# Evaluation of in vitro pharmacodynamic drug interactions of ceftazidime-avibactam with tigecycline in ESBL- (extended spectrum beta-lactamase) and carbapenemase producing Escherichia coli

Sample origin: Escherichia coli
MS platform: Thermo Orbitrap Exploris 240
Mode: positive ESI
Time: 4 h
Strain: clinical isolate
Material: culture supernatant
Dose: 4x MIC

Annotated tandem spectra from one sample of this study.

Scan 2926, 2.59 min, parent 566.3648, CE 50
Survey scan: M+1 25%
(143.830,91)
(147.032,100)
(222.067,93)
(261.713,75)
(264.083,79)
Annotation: No confident match or formula.

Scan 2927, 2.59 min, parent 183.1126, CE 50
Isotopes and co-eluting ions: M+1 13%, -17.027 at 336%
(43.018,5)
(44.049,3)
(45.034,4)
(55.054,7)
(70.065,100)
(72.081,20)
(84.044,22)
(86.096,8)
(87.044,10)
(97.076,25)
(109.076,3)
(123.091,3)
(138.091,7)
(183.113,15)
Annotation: Composition C9H15N2O2+; not identified further.
Peak formulas, by exact mass: 43.018 C2H3O+; 55.054 C4H7+; 70.065 C4H8N+; 72.081 C4H10N+; 84.044 C4H6NO+ loss of C5H9NO; 86.096 C5H12N+ loss of C4H3NO2; 87.044 C4H7O2+ loss of C5H8N2; 97.076 C5H9N2+ loss of C4H6O2; 138.091 C8H12NO+ loss of CH3NO; 183.113 C9H15N2O2+ (precursor)

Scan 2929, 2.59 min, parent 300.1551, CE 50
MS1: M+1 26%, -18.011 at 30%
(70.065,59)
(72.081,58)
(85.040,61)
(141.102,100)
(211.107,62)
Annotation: Tentative composition C13H22N3O5+.
Structure candidates for C13H21N3O5 [M+H]+, most likely first: CN(CC(=O)N1CCCC1)C(=O)N1CC(O)CC1C(=O)O: 15%; something else: 85%
Peak formulas, by exact mass: 70.065 C4H8N+; 72.081 C4H10N+; 85.040 C3H5N2O+; 141.102 C7H13N2O+; 211.107 C10H15N2O3+ loss of C3H7NO2

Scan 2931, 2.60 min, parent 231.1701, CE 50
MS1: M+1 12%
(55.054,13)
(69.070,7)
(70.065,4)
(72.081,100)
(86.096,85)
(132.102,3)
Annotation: [M+H]+ of ValylIsoleucine (C11H22N2O3); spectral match. CCC(C)C(NC(=O)C(N)C(C)C)C(=O)O No standard was run, so an isomer is possible.
Peak formulas, by exact mass: 55.054 C4H7+; 70.065 C4H8N+; 72.081 C4H10N+; 86.096 C5H12N+; 132.102 C6H14NO2+ loss of C5H9NO

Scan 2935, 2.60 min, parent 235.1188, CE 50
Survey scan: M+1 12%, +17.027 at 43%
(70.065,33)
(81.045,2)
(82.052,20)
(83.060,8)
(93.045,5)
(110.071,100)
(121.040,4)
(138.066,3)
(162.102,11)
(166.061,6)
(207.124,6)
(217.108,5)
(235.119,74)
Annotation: Neutral formula C11H14N4O2 ([M+H]+); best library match Cyclo(his-pro), SMILES O=C1NC(Cc2cnc[nH]2)C(=O)N2CCCC12.
Peak formulas, by exact mass: 70.065 C4H8N+; 81.045 C4H5N2+; 83.060 C4H7N2+; 93.045 C5H5N2+; 110.071 C5H8N3+; 121.040 C6H5N2O+; 138.066 C6H8N3O+ loss of C5H7NO; 162.102 C9H12N3+ loss of C2H3NO2; 166.061 C7H8N3O2+ loss of C4H7N; 207.124 C10H15N4O+ loss of CO; 217.108 C11H13N4O+ loss of H2O; 235.119 C11H15N4O2+ (precursor)
